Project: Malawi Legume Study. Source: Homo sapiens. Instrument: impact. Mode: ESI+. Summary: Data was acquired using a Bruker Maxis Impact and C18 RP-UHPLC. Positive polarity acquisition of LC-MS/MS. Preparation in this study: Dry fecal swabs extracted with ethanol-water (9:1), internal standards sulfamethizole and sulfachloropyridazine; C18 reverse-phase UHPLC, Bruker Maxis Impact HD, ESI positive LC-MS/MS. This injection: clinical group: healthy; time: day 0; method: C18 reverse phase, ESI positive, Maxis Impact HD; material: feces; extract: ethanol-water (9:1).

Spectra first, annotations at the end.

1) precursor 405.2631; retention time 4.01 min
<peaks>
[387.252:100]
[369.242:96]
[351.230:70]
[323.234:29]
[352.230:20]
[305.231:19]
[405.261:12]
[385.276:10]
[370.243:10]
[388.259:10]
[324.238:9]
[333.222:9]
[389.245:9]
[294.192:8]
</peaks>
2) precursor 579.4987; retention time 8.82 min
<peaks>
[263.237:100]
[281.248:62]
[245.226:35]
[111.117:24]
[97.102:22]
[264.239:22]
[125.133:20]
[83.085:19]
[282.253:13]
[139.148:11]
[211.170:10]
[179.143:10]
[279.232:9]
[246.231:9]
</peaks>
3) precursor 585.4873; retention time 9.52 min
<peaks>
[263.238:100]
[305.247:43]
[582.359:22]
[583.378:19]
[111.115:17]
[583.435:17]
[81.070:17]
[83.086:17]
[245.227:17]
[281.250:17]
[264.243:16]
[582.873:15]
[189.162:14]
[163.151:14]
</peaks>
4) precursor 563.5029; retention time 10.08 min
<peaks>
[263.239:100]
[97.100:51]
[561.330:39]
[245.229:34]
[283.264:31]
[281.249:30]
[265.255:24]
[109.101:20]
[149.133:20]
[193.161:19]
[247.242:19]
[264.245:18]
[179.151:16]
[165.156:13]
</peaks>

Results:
1 (405.2631): The ion is C24H37O5+. Likely class: Steroids and steroid derivatives.
Structure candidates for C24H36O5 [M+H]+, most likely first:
3alpha-Hydroxy-1,7-dioxo-5beta-cholan-24-oic Acid, CC(CCC(=O)O)C1CCC2C3C(=O)CC4CC(O)CC(=O)C4(C)C3CCC12C (0.10)
2beta,3beta-Dihydroxy-6-oxo-5alpha-chol-7-en-24-oic acid, CC(CCC(=O)O)C1CCC2C3=CC(=O)C4CC(O)C(O)CC4(C)C3CCC21C (0.07)
6,7-diketolithocholic acid, CC(CCC(=O)O)C1CCC2C3C(=O)C(=O)C4CC(O)CCC4(C)C3CCC12C (0.05)
3a-7,12-diketo-cholanic-acid, CC(CCC(=O)O)C1CCC2C3C(=O)CC4CC(O)CCC4(C)C3CC(=O)C12C (0.04)
something else (0.74)
2 (579.4987): The ion is C36H67O5+. Likely class: Fatty Acyls.
3 (585.4873): The ion is C38H65O4+.
4 (563.5029): The ion is C36H67O4+. Likely class: Fatty Acyls.
